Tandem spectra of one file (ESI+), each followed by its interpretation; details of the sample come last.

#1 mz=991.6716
104.1062/9 "C5H14NO+"
184.0720/19 "C5H15NO4P+"
478.3279/5
479.3317/1
496.3386/100
497.3421/25
498.3449/4
510.3551/1
599.4393/1
991.6722/16 "C48H101N2O14P2+ (precursor)"
-> Ion formula C48H101N2O14P2+; adduct and structure open. Likely class: Glycerophospholipids. RT 6.6 min.

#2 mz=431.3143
95.0849/18 "C7H11+"
97.0648/56 "C6H9O+"
107.0858/21 "C8H11+"
109.1008/25 "C8H13+"
119.0843/14 "C9H11+"
121.0643/17 "C8H9O+"
121.1001/22 "C9H13+"
133.0992/30 "C10H13+"
135.1137/22
145.0991/25 "C11H13+"
147.1166/28 "C11H15+"
149.0951/44 "C10H13O+"
157.1010/18 "C12H13+"
159.1160/30 "C12H15+"
161.1295/20
163.1117/18 "C11H15O+"
171.1158/16 "C13H15+"
173.1322/24 "C13H17+"
175.1119/29 "C12H15O+"
175.1462/22 "C13H19+"
177.1256/100 "C12H17O+"
178.1329/18
187.1477/14 "C14H19+"
189.1249/16 "C13H17O+"
201.1625/17 "C15H21+"
215.1417/16 "C15H19O+"
229.1562/17 "C16H21O+"
269.1896/40 "C19H25O+"
297.2202/21 "C21H29O+"
367.2990/50 "C26H39O+ loss of CH2O2 + H2O"
368.3024/16
377.2837/16 "C27H37O+ loss of 3 H2O"
395.2931/64 "C27H39O2+ loss of 2 H2O"
396.2957/22
413.3054/24 "C27H41O3+ loss of H2O"
431.3141/21 "C27H43O4+ (precursor)"
-> Best structure, with high confidence: CC(CCCC(C)C1CCC2C3C(O)CC4=CC(=O)CCC4(C)C3CCC12C)C(=O)O (C27H42O4, [M+H]+). Likely class: Steroids and steroid derivatives. RT 6.4 min.
Candidates for C27H42O4 [M+H]+, with the chance of each: CC(CCCC(C)C1CCC2C3C(O)CC4=CC(=O)CCC4(C)C3CCC12C)C(=O)O: 92%; none of these: 8%

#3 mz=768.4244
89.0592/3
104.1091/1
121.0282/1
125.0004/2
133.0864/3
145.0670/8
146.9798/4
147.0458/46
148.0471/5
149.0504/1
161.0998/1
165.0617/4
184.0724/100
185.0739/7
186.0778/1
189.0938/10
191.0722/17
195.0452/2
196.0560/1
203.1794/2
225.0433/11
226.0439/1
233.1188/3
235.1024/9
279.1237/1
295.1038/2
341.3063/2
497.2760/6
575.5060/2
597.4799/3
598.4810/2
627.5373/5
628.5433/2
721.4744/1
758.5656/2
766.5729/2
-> Unknown. RT 8.1 min.

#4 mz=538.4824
85.0284/28 "C4H5O2+"
86.0252/2
95.0851/3 "C7H11+"
97.0979/4
123.1204/2
135.1173/3 "C10H15+"
144.1006/17 "C7H14NO2+"
149.1325/4 "C11H17+"
163.1379/2
182.1554/2
184.0610/5
251.0523/3
269.1564/2
282.2765/10 "C18H36NO+"
283.1916/4
283.2807/4
297.2084/3
299.0607/2
311.2265/2
318.3251/2
325.2379/5 "C19H33O4+"
337.2054/3
339.2552/4
353.2698/4 "C21H37O4+"
359.3601/2
363.1655/3
377.3744/3 "C26H49O+"
479.4062/5 "C30H55O4+ loss of C3H9N"
536.4696/3
538.4812/100 "C33H64NO4+ (precursor)"
-> [M+H]+ of CAR 26:1, C33H63NO4 (rule-based lipid annotation). RT 8.8 min.

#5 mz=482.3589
86.0957/7
98.9832/2
104.1062/60 "C5H14NO+"
105.1093/4
124.9989/30 "C2H6O4P+"
166.0620/2
181.0248/13 "C5H10O5P+"
182.0292/1
184.0721/100 "C5H15NO4P+"
185.0754/5
240.0987/11
241.1036/1
480.3437/17
482.3582/21 "C24H53NO6P+ (precursor)"
-> Level 3: C24H52NO6P | [M+H]+ | LPC O-16:0 or isomer. The spectrum gives chain length, not branching or attachment site. (ether lysophosphatidylcholine). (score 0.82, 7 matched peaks). RT 6.8 min.

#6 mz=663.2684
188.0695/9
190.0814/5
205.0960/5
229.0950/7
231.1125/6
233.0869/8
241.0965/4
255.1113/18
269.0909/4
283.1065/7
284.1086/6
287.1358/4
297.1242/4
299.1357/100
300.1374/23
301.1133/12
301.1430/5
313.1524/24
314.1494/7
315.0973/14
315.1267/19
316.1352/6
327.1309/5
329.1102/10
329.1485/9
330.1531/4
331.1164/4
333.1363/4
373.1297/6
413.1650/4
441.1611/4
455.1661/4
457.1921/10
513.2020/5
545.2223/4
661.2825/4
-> No confident match or formula. RT 5.7 min.

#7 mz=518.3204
86.0962/2 "C5H12N+"
104.1062/33 "C5H14NO+"
105.1086/3
146.9814/22 "C2H5NaO4P+"
163.0146/1
176.9907/2 "C3H7NaO5P+"
184.0723/15
216.9784/4
228.9773/1
240.0998/2
313.2726/25 "C19H37O3+"
314.2773/4
334.9600/1
415.2230/3
449.1967/2
459.2472/100 "C21H41NaO7P+ loss of C3H9N"
460.2518/23
461.2523/4
478.3274/5
479.3287/2
518.3203/8 "C24H50NNaO7P+ (precursor)"
-> Level 3: C24H50NO7P | [M+Na]+ | LPC 16:0 or isomer. (lysophosphatidylcholine). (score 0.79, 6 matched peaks). RT 6.6 min.

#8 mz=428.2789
107.0846/18 "C8H11+"
131.0848/17 "C10H11+"
133.1002/22 "C10H13+"
143.0858/21 "C11H11+"
145.1002/32 "C11H13+"
147.0802/20 "C10H11O+"
147.1163/29 "C11H15+"
149.0946/16 "C10H13O+"
157.1000/24 "C12H13+"
158.0810/26 "C7H12NO3+"
159.1158/26 "C12H15+"
161.0959/40 "C11H13O+"
163.1102/27 "C11H15O+"
169.1026/19
171.1161/20 "C13H15+"
173.0968/21
173.1320/30 "C13H17+"
175.1106/50 "C12H15O+"
175.1477/38 "C13H19+"
177.1271/48 "C12H17O+"
183.1179/16
189.1256/29 "C13H17O+"
189.1631/17 "C14H21+"
199.1473/74 "C15H19+"
211.1473/26 "C16H19+"
215.1418/18 "C15H19O+"
217.1584/100 "C15H21O+"
218.1611/17
227.1464/17
229.1576/21 "C16H21O+"
292.1885/23 "C17H26NO3+"
295.2060/19 "C21H27O+"
335.2339/65 "C24H31O+ loss of C2H7NO3"
353.2447/90 "C24H33O2+ loss of C2H5NO2"
354.2458/18
428.2788/52 "C26H38NO4+ (precursor)"
-> Ion formula C26H38NO4+; adduct and structure open. Likely class: Steroids and steroid derivatives. RT 5.7 min.
Candidates, with the chance of each: CC(CCC(=O)NCC(=O)O)C1CCC2C3C=CC4=CC(=O)CCC4(C)C3CCC12C as [M+H]+ (in silico): 9%; CC(CCC(=O)NCC(=O)O)C1CCC2C3C(O)C(O)C4CC(=O)CCC4(C)C3CCC12C as [M+H-2H2O]+ (in silico): 3%; none of these: 88%

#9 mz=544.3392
86.0963/2
104.1063/16 "C5H14NO+"
124.9989/5 "C2H6O4P+"
146.9809/1
184.0723/100 "C5H15NO4P+"
185.0758/6
258.1093/2
483.2472/5
484.2514/2
526.3284/3
527.3309/1
544.3388/10 "C28H51NO7P+ (precursor)"
-> Fragments are those of a lysophosphatidylcholine. Mass fits LPC 20:4, C28H50NO7P, as [M+H]+. RT 6.3 min.

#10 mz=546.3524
86.0978/2
104.1063/38 "C5H14NO+"
105.1087/2
109.0990/1
146.9811/26 "C2H5NaO4P+"
164.9888/2
176.9923/2
184.0721/12
198.9689/2
216.9828/2
240.0986/1
281.0527/1
296.9397/1
299.0619/5
300.0577/3
301.0554/1
322.9579/1
341.3034/20 "C21H41O3+"
342.3084/5
443.2454/1
487.1714/2
487.2783/100 "C23H45NaO7P+ loss of C3H9N"
488.2835/28
489.2866/5
506.3668/2
507.3635/2
546.3534/8 "C26H54NNaO7P+ (precursor)"
-> Lipid LPC 18:0 (C26H54NO7P, [M+Na]+), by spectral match. (lysophosphatidylcholine). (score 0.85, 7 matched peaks). RT 7.3 min.

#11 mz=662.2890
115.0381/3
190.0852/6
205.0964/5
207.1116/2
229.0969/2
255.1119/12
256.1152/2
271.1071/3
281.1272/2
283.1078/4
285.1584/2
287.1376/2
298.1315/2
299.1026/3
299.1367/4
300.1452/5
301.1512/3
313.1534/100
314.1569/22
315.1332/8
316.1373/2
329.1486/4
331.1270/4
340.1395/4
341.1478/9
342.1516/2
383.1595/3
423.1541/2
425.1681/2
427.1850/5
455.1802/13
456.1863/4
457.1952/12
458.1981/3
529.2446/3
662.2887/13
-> Not annotated. RT 6.2 min.

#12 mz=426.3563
85.0279/82 "C4H5O2+"
86.0320/4
93.0712/5
95.0864/7 "C7H11+"
97.0673/3
97.1022/4
107.0843/3
109.0977/5
111.0755/2
111.1131/3
119.0867/2
121.1008/4 "C9H13+"
123.1154/3 "C9H15+"
129.0750/4
135.1152/8 "C10H15+"
139.1110/3 "C9H15O+"
144.1014/35 "C7H14NO2+"
145.1022/3
149.1332/3
157.0491/3 "C7H9O4+"
163.1445/2
177.1641/2
209.1869/3
247.2419/5 "C18H31+"
248.2405/2
255.1560/5 "C14H23O4+"
264.2689/2
265.2492/8 "C18H33O+"
266.2572/3
269.1751/4 "C15H25O4+"
283.1856/3
297.2106/2
311.2184/4 "C18H31O4+"
367.2852/10 "C22H39O4+ loss of C3H9N"
368.2868/4
426.3557/100 "C25H48NO4+ (precursor)"
-> CAR 18:1, C25H47NO4, [M+H]+; acylcarnitine by its class-specific fragments. Double-bond position and branching are not determined. RT 6.9 min.

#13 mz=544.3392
86.0979/2
97.1008/1
104.1057/17 "C5H14NO+"
109.1010/2
111.1147/1
124.9993/6
135.1151/4
146.9811/11 "C2H5NaO4P+"
163.1460/2
184.0728/100
185.0767/8
186.0782/1
203.1804/1
258.1023/2
299.1394/1
313.1149/2
313.1507/1
314.1633/1
337.2047/1
339.2924/9
340.2900/3
361.2601/1
469.2691/1
483.2449/1
485.2675/4
486.2671/1
526.3412/1
528.3408/2
544.3352/3 "C26H52NNaO7P+ (precursor)"
-> Ion formula C26H52NNaO7P+; adduct and structure open. Likely class: Glycerophospholipids. RT 6.7 min.

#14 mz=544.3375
104.1054/24 "C5H14NO+"
105.1132/8
146.9818/16 "C2H5NaO4P+"
184.0722/100
185.0813/4
206.0581/4
242.0919/4
258.1049/4
259.0438/4
331.1243/7 "C13H25NaO6P+"
339.2918/7
340.2962/4
364.1591/5
387.1884/5 "C17H33NaO6P+"
397.1814/5
483.2535/4
484.2519/4
485.2671/51
486.2692/17
487.2743/4
544.3364/7 "C26H52NNaO7P+ (precursor)"
-> Ion formula C26H52NNaO7P+; adduct and structure open. Likely class: Glycerophospholipids. RT 6.9 min.

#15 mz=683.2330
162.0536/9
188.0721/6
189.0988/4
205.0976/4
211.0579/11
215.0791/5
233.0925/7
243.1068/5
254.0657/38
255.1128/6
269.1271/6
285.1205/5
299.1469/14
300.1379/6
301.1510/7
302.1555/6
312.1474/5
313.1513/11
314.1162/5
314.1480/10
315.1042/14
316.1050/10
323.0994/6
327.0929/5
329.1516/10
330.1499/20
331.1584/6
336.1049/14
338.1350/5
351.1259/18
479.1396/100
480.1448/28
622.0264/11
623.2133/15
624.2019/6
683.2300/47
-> Not annotated. RT 6.0 min.

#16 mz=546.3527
86.0912/6
95.0838/7
104.1055/12 "C5H14NO+"
121.0787/6
121.0953/5
146.9813/21 "C2H5NaO4P+"
159.1156/6 "C12H15+"
184.0735/100
185.0770/14
201.1104/6
226.1066/7 "C11H16NO4+"
284.1070/7
337.2118/6 "C16H34O5P+"
341.2956/20
342.3017/7
381.1514/5
485.2744/11
487.2807/11 "C23H45NaO7P+ loss of C3H9N"
488.2916/13
-> Ion formula C26H54NNaO7P+; adduct and structure open. Likely class: Glycerophospholipids. This ion alone may not settle the call. RT 7.2 min.

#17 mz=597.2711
225.1008/1
227.1172/2
237.1012/1
238.1094/1
239.1140/1
251.1179/1
253.1326/2
269.1284/2
271.1069/1
279.1117/3 "C17H15N2O2+"
283.1433/1
285.1224/2 "C16H17N2O3+"
286.1276/1
297.1223/54 "C17H17N2O3+"
298.1258/11
299.1369/6 "C17H19N2O3+"
300.1413/1
311.1381/58 "C18H19N2O3+"
312.1413/12
313.1515/6
314.1565/1
451.2117/2
464.2166/1
465.2267/2
466.2294/1
505.2212/1
509.2182/1
510.2237/1
523.2336/2
524.2402/2
537.2503/2
538.2528/1
569.2764/1
579.2589/2
580.2526/2
597.2706/100 "C34H37N4O6+ (precursor)"
-> Ion C34H37N4O6+, likely [M+H]+ of C34H36N4O6; structure open. Likely class: Tetrapyrroles and derivatives. RT 5.8 min.
Candidates for C34H36N4O6 [M+H]+, with the chance of each: C=CC1=C(C)C(C=c2[nH]c(=Cc3[nH]c(C=C4NC(=O)C(C)=C4C=C)c(C)c3CCC(=O)O)c(CCC(=O)OC)c2C)=NC1=O (in silico): 5%; C=CC1=C(C)C(C=c2[nH]c(=Cc3[nH]c(C=C4NC(=O)C(C)=C4C=C)c(C)c3CCC(=O)OC)c(CCC(=O)O)c2C)=NC1=O (in silico): 5%; none of these: 90%

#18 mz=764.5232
125.0014/2
131.0858/2
147.0465/1
161.1306/1
184.0718/100 "C5H15NO4P+"
185.0747/11
186.0769/6
187.0819/2
201.1642/1
239.2380/1
313.2729/2
354.2791/2
385.2653/1
623.5031/19 "C41H67O4+"
624.5057/10 "C37H71NO4P+"
625.5184/2
-> Ion formula C43H75NO8P+; adduct and structure open. Likely class: Glycerophospholipids. RT 8.9 min.

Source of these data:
Organism: Homo sapiens
Mass spectrometer: maXis
Study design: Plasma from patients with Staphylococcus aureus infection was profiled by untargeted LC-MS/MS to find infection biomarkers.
Material: plasma
Title: S aureus infection biomarkers
